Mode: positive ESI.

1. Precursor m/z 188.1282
57.034 (4), 69.070 (5, C5H9+ (loss of C4H9NO3)), 79.054 (4), 83.086 (9, C6H11+ (loss of C3H7NO3)), 93.070 (5, C7H9+ (loss of C2H9NO3)), 97.065 (7, C6H9O+ (loss of C3H9NO2)), 107.086 (17, C8H11+ (loss of CH7NO3)), 111.081 (54, C7H11O+ (loss of C2H7NO2)), 114.091 (3), 114.128 (2), 124.084 (2), 125.096 (50, C8H13O+ (loss of CH5NO2)), 128.071 (10), 128.079 (6), 135.080 (8, C9H11O+ (loss of 2 H2O + NH3)), 153.091 (100, C9H13O2+ (loss of H2O + NH3)), 156.102 (4), 171.102 (60, C9H15O3+ (loss of NH3))
Assignment: The ion is C9H18NO3+. It comes off at 10.9 min.

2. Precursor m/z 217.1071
69.070 (42, C5H9+ (loss of C5H8O5)), 83.049 (8, C5H7O+ (loss of C5H10O4)), 89.060 (16, C4H9O2+ (loss of C6H8O3)), 101.060 (10, C5H9O2+ (loss of C5H8O3)), 111.044 (39, C6H7O2+ (loss of C4H10O3)), 111.117 (57, C8H15+ (loss of C2H2O5)), 121.065 (7, C8H9O+ (loss of C2H8O4)), 129.055 (20, C6H9O3+ (loss of C4H8O2)), 129.127 (8, C8H17O+ (loss of C2O4)), 139.075 (14, C8H11O2+ (loss of C2H6O3)), 153.091 (7, C9H13O2+ (loss of CH2O2 + H2O)), 155.070 (74, C8H11O3+ (loss of C2H6O2)), 167.071 (10, C9H11O3+ (loss of CH6O2)), 173.081 (95, C8H13O4+ (loss of C2H4O)), 185.010 (9), 185.081 (6, C9H13O4+ (loss of CH4O)), 188.154 (8), 189.091 (7), 198.970 (7), 199.087 (10), 199.097 (15, C10H15O4+ (loss of H2O)), 217.107 (100, C10H17O5+ precursor)
Assignment: Likely formula C10H16O5 ([M+H]+, ion C10H17O5+). It comes off at 10.9 min.
Possible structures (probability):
  Lactone G (AA-DEG), O=C1CCCCC(=O)OCCOCCO1 as [M+H]+ 47%
  bis(2-hydroxyethyl) hexanedioate, O=C(CCCCC(=O)OCCO)OCCO as [M+H-H2O]+ 8%
  not listed 45%

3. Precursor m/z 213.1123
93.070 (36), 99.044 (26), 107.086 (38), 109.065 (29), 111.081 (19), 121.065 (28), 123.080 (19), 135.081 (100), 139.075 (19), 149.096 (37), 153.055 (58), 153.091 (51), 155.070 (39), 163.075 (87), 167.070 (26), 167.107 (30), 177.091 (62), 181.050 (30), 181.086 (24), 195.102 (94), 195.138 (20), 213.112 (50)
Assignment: No confident match or formula. It comes off at 10.9 min.

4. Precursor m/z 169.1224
79.054 (4), 81.070 (29, C6H9+ (loss of C4H8O2)), 93.070 (5, C7H9+ (loss of C3H8O2)), 95.049 (11, C6H7O+ (loss of C4H10O)), 95.086 (5, C7H11+ (loss of C3H6O2)), 107.086 (22, C8H11+ (loss of C2H6O2)), 109.065 (100, C7H9O+ (loss of C3H8O)), 109.101 (7, C8H13+ (loss of C2H4O2)), 111.044 (12, C6H7O2+ (loss of C4H10)), 123.081 (27, C8H11O+ (loss of C2H6O)), 123.117 (10, C9H15+ (loss of CH2O2)), 127.075 (8, C7H11O2+ (loss of C3H6)), 133.101 (5, C10H13+ (loss of 2 H2O)), 137.060 (8), 141.091 (3), 151.039 (7), 151.075 (5), 151.112 (12, C10H15O+ (loss of H2O)), 169.122 (5, C10H17O2+ precursor)
Assignment: The ion is C10H17O2+. It comes off at 11.0 min.

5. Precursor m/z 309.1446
84.044 (11, C4H6NO+), 120.081 (100, C8H10N+ (loss of C7H11NO5)), 121.065 (5, C8H9O+ (loss of C7H12N2O4)), 130.050 (6, C5H8NO3+ (loss of C10H13NO2)), 131.049 (4), 163.076 (8, C10H11O2+ (loss of C5H10N2O3)), 180.102 (100, C10H14NO2+ (loss of C5H7NO3)), 186.092 (9, C12H12NO+ (loss of C3H9NO4)), 215.964 (2), 232.097 (4), 246.113 (5, C14H16NO3+ (loss of CH5NO2)), 277.119 (3), 291.137 (3), 292.118 (11, C15H18NO5+ (loss of NH3)), 309.145 (22, C15H21N2O5+ precursor)
Assignment: The ion is C15H21N2O5+. Likely class: Carboxylic acids and derivatives. It comes off at 11.0 min.

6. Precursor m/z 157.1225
55.055 (31, C4H7+ (loss of C5H10O2)), 57.070 (10, C4H9+ (loss of C5H8O2)), 67.054 (10, C5H7+ (loss of C4H10O2)), 69.070 (100, C5H9+ (loss of C4H8O2)), 71.049 (9, C4H7O+ (loss of C5H10O)), 79.054 (17, C6H7+ (loss of C3H10O2)), 81.070 (34, C6H9+ (loss of C3H8O2)), 83.049 (19, C5H7O+ (loss of C4H10O)), 83.086 (32, C6H11+ (loss of C3H6O2)), 93.070 (49, C7H9+ (loss of C2H8O2)), 95.086 (33, C7H11+ (loss of C2H6O2)), 97.065 (59, C6H9O+ (loss of C3H8O)), 97.101 (60, C7H13+ (loss of C2H4O2)), 111.044 (9), 111.081 (54, C7H11O+ (loss of C2H6O)), 111.117 (44, C8H15+ (loss of CH2O2)), 121.101 (57, C9H13+ (loss of 2 H2O)), 125.060 (9), 129.091 (9, C7H13O2+ (loss of C2H4)), 139.076 (62), 139.112 (89, C9H15O+ (loss of H2O)), 157.122 (31, C9H17O2+ precursor)
Assignment: Likely formula C9H16O2 ([M+H]+, ion C9H17O2+). Likely class: Lactones. It comes off at 11.1 min.
Possible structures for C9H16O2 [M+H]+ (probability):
  Hept-trans-2-en-1-yl acetate, CCCCC=CCOC(C)=O 3%
  hex-2-en-1-yl propanoate, CCCC=CCOC(=O)CC 3%
  Delta-nonalactone, CCCCC1CCCC(=O)O1 3%
  Allyl hexanoate, C=CCOC(=O)CCCCC 3%
  not listed 88%

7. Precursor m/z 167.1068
79.054 (18, C6H7+ (loss of C4H8O2)), 81.070 (9, C6H9+ (loss of C4H6O2)), 85.065 (7, C5H9O+ (loss of C5H6O)), 93.070 (15, C7H9+ (loss of C3H6O2)), 95.086 (8, C7H11+ (loss of C3H4O2)), 107.049 (20, C7H7O+ (loss of C3H8O)), 107.086 (40, C8H11+ (loss of C2H4O2)), 109.065 (33, C7H9O+ (loss of C3H6O)), 111.021 (9), 121.065 (15, C8H9O+ (loss of C2H6O)), 121.101 (33, C9H13+ (loss of CH2O2)), 123.081 (12, C8H11O+ (loss of C2H4O)), 125.060 (14, C7H9O2+ (loss of C3H6)), 125.096 (15, C8H13O+ (loss of C2H2O)), 131.086 (10, C10H11+ (loss of 2 H2O)), 135.044 (12), 139.075 (16, C8H11O2+ (loss of C2H4)), 139.112 (7, C9H15O+ (loss of CO)), 149.060 (9), 149.096 (30, C10H13O+ (loss of H2O)), 149.133 (10), 167.107 (100, C10H15O2+ precursor)
Assignment: The ion is C10H15O2+. It comes off at 11.1 min.

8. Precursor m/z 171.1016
55.055 (22, C4H7+ (loss of C5H8O3)), 57.034 (19, C3H5O+ (loss of C6H10O2)), 69.070 (19, C5H9+ (loss of C4H6O3)), 79.054 (15, C6H7+ (loss of C3H8O3)), 81.070 (3), 83.086 (72, C6H11+ (loss of C3H4O3)), 93.070 (20, C7H9+ (loss of C2H6O3)), 95.049 (3), 97.065 (15, C6H9O+ (loss of C3H6O2)), 97.101 (2), 107.086 (57, C8H11+ (loss of CH2O2 + H2O)), 109.101 (3), 111.044 (8, C6H7O2+ (loss of C3H8O)), 111.081 (82, C7H11O+ (loss of C2H4O2)), 125.096 (100, C8H13O+ (loss of CH2O2)), 125.133 (4), 129.091 (2), 135.081 (11, C9H11O+ (loss of 2 H2O)), 135.117 (3), 153.091 (89, C9H13O2+ (loss of H2O)), 153.127 (4), 171.102 (14, C9H15O3+ precursor)
Assignment: The ion is C9H15O3+. It comes off at 11.1 min.

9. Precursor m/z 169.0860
79.054 (5, C6H7+ (loss of C3H6O3)), 81.070 (34, C6H9+ (loss of C3H4O3)), 93.070 (9, C7H9+ (loss of C2H4O3)), 95.049 (14, C6H7O+ (loss of C3H6O2)), 95.086 (8, C7H11+ (loss of C2H2O3)), 107.086 (36, C8H11+ (loss of CH2O3)), 109.029 (4), 109.065 (100, C7H9O+ (loss of C2H4O2)), 109.101 (12), 111.044 (12, C6H7O2+ (loss of C3H6O)), 111.081 (3), 123.081 (32, C8H11O+ (loss of CH2O2)), 123.117 (16), 127.075 (5, C7H11O2+ (loss of C2H2O)), 133.101 (7), 137.023 (8), 137.060 (6, C8H9O2+ (loss of CH4O)), 141.091 (4), 151.039 (9), 151.076 (10, C9H11O2+ (loss of H2O)), 151.112 (21), 169.086 (16, C9H13O3+ precursor)
Assignment: The ion is C9H13O3+. It comes off at 11.1 min.

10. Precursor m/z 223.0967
107.086 (4, C8H11+ (loss of C4H4O4)), 120.044 (5), 121.065 (4, C8H9O+ (loss of C4H6O3)), 131.086 (3), 135.080 (8, C9H11O+ (loss of C3H4O3)), 145.065 (4), 149.023 (100, C8H5O3+ (loss of C4H10O)), 149.060 (4), 149.096 (7, C10H13O+ (loss of C2H2O3)), 159.081 (4, C11H11O+ (loss of CH2O2 + H2O)), 159.117 (3), 161.096 (4, C11H13O+ (loss of CH2O3)), 163.039 (5, C9H7O3+ (loss of C3H8O)), 163.075 (14, C10H11O2+ (loss of C2H4O2)), 163.112 (7), 177.055 (38, C10H9O3+ (loss of C2H6O)), 177.091 (12, C11H13O2+ (loss of CH2O2)), 191.070 (5, C11H11O3+ (loss of CH4O)), 191.081 (5), 205.086 (10, C12H13O3+ (loss of H2O)), 205.122 (6), 223.096 (17, C12H15O4+ precursor)
Assignment: Likely formula C12H14O4 ([M+H]+, ion C12H15O4+). It comes off at 11.1 min.
Possible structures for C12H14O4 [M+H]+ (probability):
  Diethyl phthalate, CCOC(=O)c1ccccc1C(=O)OCC 18%
  not listed 82%

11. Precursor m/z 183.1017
81.070 (12, C6H9+ (loss of C4H6O3)), 93.070 (8, C7H9+ (loss of C3H6O3)), 95.049 (17, C6H7O+ (loss of C4H8O2)), 95.086 (26, C7H11+ (loss of C3H4O3)), 98.984 (9), 105.034 (100, C7H5O+ (loss of C3H10O2)), 109.028 (10, C6H5O2+ (loss of C4H10O)), 109.065 (12, C7H9O+ (loss of C3H6O2)), 109.101 (18, C8H13+ (loss of C2H2O3)), 119.086 (17, C9H11+ (loss of CH2O2 + H2O)), 123.044 (17, C7H7O2+ (loss of C3H8O)), 123.081 (34, C8H11O+ (loss of C2H4O2)), 123.117 (12), 137.060 (11, C8H9O2+ (loss of C2H6O)), 137.096 (27, C9H13O+ (loss of CH2O2)), 140.071 (17), 141.055 (8, C7H9O3+ (loss of C3H6)), 147.081 (14, C10H11O+ (loss of 2 H2O)), 151.039 (11), 165.091 (46, C10H13O2+ (loss of H2O)), 165.127 (8), 183.102 (48, C10H15O3+ precursor)
Assignment: Likely formula C10H14O3 ([M+H]+, ion C10H15O3+). It comes off at 11.1 min.

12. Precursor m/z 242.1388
95.086 (3), 122.096 (12, C8H12N+ (loss of C4H8O4)), 123.080 (2), 136.112 (3), 138.092 (8, C8H12NO+ (loss of C4H8O3)), 150.092 (14, C9H12NO+ (loss of C3H8O3)), 164.107 (10, C10H14NO+ (loss of C2H6O3)), 166.086 (17, C9H12NO2+ (loss of C3H8O2)), 168.066 (7, C8H10NO3+ (loss of C4H10O)), 168.102 (5, C9H14NO2+ (loss of C3H6O2)), 182.081 (8, C9H12NO3+ (loss of C3H8O)), 182.118 (7, C10H16NO2+ (loss of C2H4O2)), 192.102 (13, C11H14NO2+ (loss of CH6O2)), 196.097 (2), 196.133 (3), 210.076 (14), 210.113 (27, C11H16NO3+ (loss of CH4O)), 224.092 (2), 224.128 (87, C12H18NO3+ (loss of H2O)), 225.112 (2), 242.139 (100, C12H20NO4+ precursor)
Assignment: Likely formula C12H19NO4 ([M+H]+, ion C12H20NO4+). It comes off at 11.2 min.

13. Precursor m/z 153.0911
57.034 (5, C3H5O+ (loss of C6H8O)), 65.039 (3), 67.054 (3), 79.054 (9, C6H7+ (loss of C3H6O2)), 81.070 (4), 91.054 (4), 93.034 (8, C6H5O+ (loss of C3H8O)), 93.070 (55, C7H9+ (loss of C2H4O2)), 95.049 (7, C6H7O+ (loss of C3H6O)), 95.086 (4, C7H11+ (loss of C2H2O2)), 97.065 (11, C6H9O+ (loss of C3H4O)), 107.086 (22, C8H11+ (loss of CH2O2)), 109.065 (5, C7H9O+ (loss of C2H4O)), 109.101 (11, C8H13+ (loss of CO2)), 111.044 (39, C6H7O2+ (loss of C3H6)), 111.081 (100, C7H11O+ (loss of C2H2O)), 121.029 (5), 125.060 (40, C7H9O2+ (loss of C2H4)), 125.096 (10, C8H13O+ (loss of CO)), 135.081 (15, C9H11O+ (loss of H2O)), 135.117 (11), 153.091 (65, C9H13O2+ precursor)
Assignment: The ion is C9H13O2+. It comes off at 11.2 min.

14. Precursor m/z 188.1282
55.055 (8, C4H7+ (loss of C5H11NO3)), 69.070 (6, C5H9+ (loss of C4H9NO3)), 79.054 (3), 83.086 (67, C6H11+ (loss of C3H7NO3)), 93.070 (8, C7H9+ (loss of C2H9NO3)), 97.065 (6, C6H9O+ (loss of C3H9NO2)), 107.086 (19, C8H11+ (loss of CH7NO3)), 111.044 (3), 111.081 (85, C7H11O+ (loss of C2H7NO2)), 114.091 (26), 118.086 (3), 124.112 (3), 125.024 (2), 125.096 (97, C8H13O+ (loss of CH5NO2)), 129.091 (4), 135.081 (7, C9H11O+ (loss of 2 H2O + NH3)), 142.123 (6), 153.091 (100, C9H13O2+ (loss of H2O + NH3)), 161.071 (3), 170.118 (30, C9H16NO2+ (loss of H2O)), 171.102 (82, C9H15O3+ (loss of NH3)), 188.128 (3, C9H18NO3+ precursor)
Assignment: The ion is C9H18NO3+. It comes off at 11.2 min.

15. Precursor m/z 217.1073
69.070 (35, C5H9+ (loss of C5H8O5)), 83.049 (10, C5H7O+ (loss of C5H10O4)), 89.060 (13, C4H9O2+ (loss of C6H8O3)), 93.070 (7, C7H9+ (loss of C3H8O5)), 101.060 (9, C5H9O2+ (loss of C5H8O3)), 111.044 (39, C6H7O2+ (loss of C4H10O3)), 111.117 (55, C8H15+ (loss of C2H2O5)), 121.065 (15, C8H9O+ (loss of C2H8O4)), 129.055 (21, C6H9O3+ (loss of C4H8O2)), 139.076 (16, C8H11O2+ (loss of C2H6O3)), 143.086 (7), 149.060 (13, C9H9O2+ (loss of CH8O3)), 153.091 (17, C9H13O2+ (loss of CH2O2 + H2O)), 155.070 (84, C8H11O3+ (loss of C2H6O2)), 167.071 (15, C9H11O3+ (loss of CH6O2)), 171.117 (8), 173.081 (98, C8H13O4+ (loss of C2H4O)), 181.086 (8, C10H13O3+ (loss of 2 H2O)), 185.081 (8, C9H13O4+ (loss of CH4O)), 189.091 (10), 199.096 (19, C10H15O4+ (loss of H2O)), 217.107 (100, C10H17O5+ precursor)
Assignment: Tentative composition C10H17O5+. It comes off at 11.2 min.

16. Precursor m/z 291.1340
124.076 (14, C7H10NO+ (loss of C8H9NO3)), 157.101 (3, C12H13+ (loss of C3H6N2O4)), 165.055 (4, C9H9O3+ (loss of C6H10N2O)), 169.086 (3, C9H13O3+ (loss of C6H6N2O)), 170.090 (5), 191.071 (4, C11H11O3+ (loss of C4H8N2O)), 203.071 (3, C12H11O3+ (loss of C3H8N2O)), 203.107 (4, C13H15O2+ (loss of C2H4N2O2)), 209.081 (3, C11H13O4+ (loss of C4H6N2)), 213.092 (3, C14H13O2+ (loss of CH6N2O2)), 217.086 (3, C13H13O3+ (loss of C2H6N2O)), 227.107 (3), 231.066 (4, C13H11O4+ (loss of C2H8N2)), 231.102 (3, C14H15O3+ (loss of CH4N2O)), 231.114 (9, C13H15N2O2+ (loss of C2H4O2)), 245.081 (4, C14H13O4+ (loss of CH6N2)), 245.118 (5), 246.113 (4, C14H16NO3+ (loss of CH3NO)), 259.109 (4, C14H15N2O3+ (loss of CH4O)), 273.112 (3), 273.126 (3), 291.135 (100, C15H19N2O4+ precursor)
Assignment: The ion is C15H19N2O4+. It comes off at 11.3 min.

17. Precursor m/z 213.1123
93.070 (15, C7H9+ (loss of C4H8O4)), 95.049 (25, C6H7O+ (loss of C5H10O3)), 99.044 (19, C5H7O2+ (loss of C6H10O2)), 107.086 (32, C8H11+ (loss of C3H6O4)), 109.065 (21, C7H9O+ (loss of C4H8O3)), 111.080 (16, C7H11O+ (loss of C4H6O3)), 121.065 (13, C8H9O+ (loss of C3H8O3)), 121.101 (13, C9H13+ (loss of C2H4O4)), 135.081 (62, C9H11O+ (loss of C2H6O3)), 139.075 (22, C8H11O2+ (loss of C3H6O2)), 149.096 (35, C10H13O+ (loss of CH2O2 + H2O)), 153.055 (31, C8H9O3+ (loss of C3H8O)), 153.091 (38, C9H13O2+ (loss of C2H4O2)), 155.070 (37, C8H11O3+ (loss of C3H6O)), 163.075 (51, C10H11O2+ (loss of CH6O2)), 167.107 (28, C10H15O2+ (loss of CH2O2)), 177.091 (52, C11H13O2+ (loss of 2 H2O)), 181.050 (15), 181.086 (100, C10H13O3+ (loss of CH4O)), 185.071 (29), 195.102 (83, C11H15O3+ (loss of H2O)), 213.112 (43, C11H17O4+ precursor)
Assignment: The ion is C11H17O4+. It comes off at 11.3 min.

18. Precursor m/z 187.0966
67.054 (7, C5H7+ (loss of C4H8O4)), 81.070 (36, C6H9+ (loss of C3H6O4)), 85.065 (9, C5H9O+ (loss of C4H6O3)), 93.070 (7, C7H9+ (loss of C2H6O4)), 95.049 (12, C6H7O+ (loss of C3H8O3)), 99.081 (14, C6H11O+ (loss of C3H4O3)), 109.065 (63, C7H9O+ (loss of C2H6O3)), 109.101 (18, C8H13+ (loss of CH2O4)), 111.081 (18, C7H11O+ (loss of C2H4O3)), 113.060 (20, C6H9O2+ (loss of C3H6O2)), 123.081 (9, C8H11O+ (loss of CH2O2 + H2O)), 123.117 (8), 127.075 (87, C7H11O2+ (loss of C2H4O2)), 137.060 (96, C8H9O2+ (loss of CH6O2)), 141.091 (100, C8H13O2+ (loss of CH2O2)), 155.070 (24, C8H11O3+ (loss of CH4O)), 155.090 (11), 168.995 (8), 169.086 (34, C9H13O3+ (loss of H2O)), 173.081 (8, C8H13O4+ (loss of CH2)), 173.117 (7), 187.097 (13, C9H15O4+ precursor)
Assignment: Likely formula C9H14O4 ([M+H]+, ion C9H15O4+). It comes off at 11.3 min.

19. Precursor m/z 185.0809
69.070 (11, C5H9+ (loss of C4H4O4)), 79.054 (12, C6H7+ (loss of C3H6O4)), 83.086 (9, C6H11+ (loss of C3H2O4)), 93.070 (10, C7H9+ (loss of C2H4O4)), 97.065 (18, C6H9O+ (loss of C3H4O3)), 107.049 (13, C7H7O+ (loss of C2H6O3)), 107.086 (23, C8H11+ (loss of CH2O4)), 109.065 (14, C7H9O+ (loss of C2H4O3)), 109.101 (10), 111.044 (56, C6H7O2+ (loss of C3H6O2)), 121.101 (16), 125.060 (70, C7H9O2+ (loss of C2H4O2)), 125.096 (17), 135.044 (16, C8H7O2+ (loss of CH6O2)), 139.076 (15, C8H11O2+ (loss of CH2O2)), 139.112 (15), 149.096 (10), 153.055 (100, C8H9O3+ (loss of CH4O)), 153.091 (10), 167.070 (14, C9H11O3+ (loss of H2O)), 167.107 (30), 185.081 (34, C9H13O4+ precursor)
Assignment: The ion is C9H13O4+. It comes off at 11.3 min.

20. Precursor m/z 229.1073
55.018 (4, C3H3O+ (loss of C8H14O4)), 87.044 (4), 93.070 (4), 109.065 (8, C7H9O+ (loss of C4H8O4)), 115.039 (20, C5H7O3+ (loss of C6H10O2)), 121.101 (5, C9H13+ (loss of C2H4O5)), 123.081 (4, C8H11O+ (loss of C3H6O4)), 127.076 (3), 137.060 (37, C8H9O2+ (loss of C3H8O3)), 137.096 (4), 141.091 (3), 151.076 (9, C9H11O2+ (loss of C2H6O3)), 155.070 (4), 165.055 (16, C9H9O3+ (loss of C2H8O2)), 165.091 (5, C10H13O2+ (loss of CH2O2 + H2O)), 169.086 (100, C9H13O3+ (loss of C2H4O2)), 179.070 (6, C10H11O3+ (loss of CH6O2)), 183.102 (7, C10H15O3+ (loss of CH2O2)), 193.086 (3), 197.081 (12, C10H13O4+ (loss of CH4O)), 211.097 (5, C11H15O4+ (loss of H2O)), 229.107 (18, C11H17O5+ precursor)
Assignment: Likely formula C11H16O5 ([M+H]+, ion C11H17O5+). It comes off at 11.3 min.

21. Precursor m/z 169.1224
81.070 (36, C6H9+ (loss of C4H8O2)), 91.054 (8, C7H7+ (loss of C3H10O2)), 93.070 (38, C7H9+ (loss of C3H8O2)), 95.049 (28, C6H7O+ (loss of C4H10O)), 95.086 (20, C7H11+ (loss of C3H6O2)), 105.070 (9, C8H9+ (loss of C2H8O2)), 107.086 (77, C8H11+ (loss of C2H6O2)), 109.029 (17), 109.065 (100, C7H9O+ (loss of C3H8O)), 109.101 (29, C8H13+ (loss of C2H4O2)), 111.044 (8, C6H7O2+ (loss of C4H10)), 111.081 (12, C7H11O+ (loss of C3H6O)), 123.081 (34, C8H11O+ (loss of C2H6O)), 123.117 (36, C9H15+ (loss of CH2O2)), 125.060 (8, C7H9O2+ (loss of C3H8)), 127.075 (14, C7H11O2+ (loss of C3H6)), 133.101 (24, C10H13+ (loss of 2 H2O)), 137.060 (27), 151.039 (7), 151.076 (33), 151.112 (45, C10H15O+ (loss of H2O)), 169.122 (19, C10H17O2+ precursor)
Assignment: The ion is C10H17O2+. It comes off at 11.3 min.

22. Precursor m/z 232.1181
59.049 (6, C3H7O+ (loss of C7H11NO4)), 101.060 (5, C5H9O2+ (loss of C5H9NO3)), 104.071 (11), 114.092 (24), 129.055 (25, C6H9O3+ (loss of C4H9NO2)), 129.091 (6, C7H13O2+ (loss of C3H5NO3)), 137.060 (100, C8H9O2+ (loss of C2H9NO3)), 146.118 (18), 155.071 (5, C8H11O3+ (loss of C2H7NO2)), 165.055 (6, C9H9O3+ (loss of CH9NO2)), 165.091 (6), 169.050 (5, C8H9O4+ (loss of C2H9NO)), 169.086 (5, C9H13O3+ (loss of CH5NO2)), 179.107 (5), 183.066 (25, C9H11O4+ (loss of CH7NO)), 197.045 (20), 197.081 (52, C10H13O4+ (loss of H2O + NH3)), 197.117 (5), 200.092 (78, C9H14NO4+ (loss of CH4O)), 200.128 (7), 214.144 (10), 215.091 (9, C10H15O5+ (loss of NH3))
Assignment: The ion is C10H18NO5+. It comes off at 11.4 min.

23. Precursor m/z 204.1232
81.070 (6, C6H9+ (loss of C3H9NO4)), 86.096 (6), 95.049 (3), 109.065 (18, C7H9O+ (loss of C2H9NO3)), 111.081 (3), 113.060 (9, C6H9O2+ (loss of C3H9NO2)), 127.075 (31, C7H11O2+ (loss of C2H7NO2)), 133.101 (3), 137.060 (83, C8H9O2+ (loss of CH9NO2)), 141.091 (96, C8H13O2+ (loss of CH5NO2)), 155.070 (18, C8H11O3+ (loss of CH7NO)), 158.118 (20, C8H16NO2+ (loss of CH2O2)), 162.055 (21), 162.100 (3), 169.086 (48, C9H13O3+ (loss of H2O + NH3)), 169.123 (3), 173.081 (9, C8H13O4+ (loss of CH5N)), 176.071 (7), 176.107 (4), 187.097 (100, C9H15O4+ (loss of NH3)), 190.050 (8), 204.123 (4, C9H18NO4+ precursor)
Assignment: The ion is C9H18NO4+. It comes off at 11.4 min.

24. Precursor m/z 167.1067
79.054 (10, C6H7+ (loss of C4H8O2)), 81.070 (8, C6H9+ (loss of C4H6O2)), 85.065 (12, C5H9O+ (loss of C5H6O)), 93.070 (16, C7H9+ (loss of C3H6O2)), 95.086 (8, C7H11+ (loss of C3H4O2)), 97.065 (7, C6H9O+ (loss of C4H6O)), 107.049 (12, C7H7O+ (loss of C3H8O)), 107.086 (50, C8H11+ (loss of C2H4O2)), 109.065 (26, C7H9O+ (loss of C3H6O)), 111.021 (7), 111.044 (6, C6H7O2+ (loss of C4H8)), 121.065 (13, C8H9O+ (loss of C2H6O)), 121.101 (38, C9H13+ (loss of CH2O2)), 125.060 (10, C7H9O2+ (loss of C3H6)), 125.096 (10, C8H13O+ (loss of C2H2O)), 131.086 (12, C10H11+ (loss of 2 H2O)), 135.044 (7), 139.076 (15, C8H11O2+ (loss of C2H4)), 139.112 (14, C9H15O+ (loss of CO)), 149.096 (44, C10H13O+ (loss of H2O)), 149.133 (9), 167.107 (100, C10H15O2+ precursor)
Assignment: The ion is C10H15O2+. It comes off at 11.4 min.

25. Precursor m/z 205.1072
67.054 (5, C5H7+ (loss of C4H10O5)), 79.054 (4), 85.065 (30, C5H9O+ (loss of C4H8O4)), 87.044 (100, C4H7O2+ (loss of C5H10O3)), 95.049 (12, C6H7O+ (loss of C3H10O4)), 109.065 (3), 113.060 (12, C6H9O2+ (loss of C3H8O3)), 123.044 (73, C7H7O2+ (loss of C2H10O3)), 127.075 (80, C7H11O2+ (loss of C2H6O3)), 141.055 (12, C7H9O3+ (loss of C2H8O2)), 145.065 (3), 145.101 (5), 149.024 (11), 155.070 (36, C8H11O3+ (loss of CH6O2)), 155.107 (4), 159.065 (12, C7H11O4+ (loss of C2H6O)), 159.081 (3), 159.117 (4), 173.081 (64, C8H13O4+ (loss of CH4O)), 177.091 (4), 187.097 (14, C9H15O4+ (loss of H2O)), 188.100 (3)
Assignment: Likely formula C9H16O5 ([M+H]+, ion C9H17O5+). It comes off at 11.4 min.

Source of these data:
Listed for the study as a whole: Synechococcus, environmental samples
MS platform: Q Exactive HF
Study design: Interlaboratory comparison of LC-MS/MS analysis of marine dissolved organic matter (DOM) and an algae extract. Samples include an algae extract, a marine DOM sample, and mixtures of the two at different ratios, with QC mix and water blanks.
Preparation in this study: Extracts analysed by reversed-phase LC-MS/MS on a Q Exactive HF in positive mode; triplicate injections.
This injection: method: positive mode LC-MS/MS, Q Exactive HF
Project: DOM Interlab-LCMS 2021 - Lab24
Keywords: InterLab Study, DOM
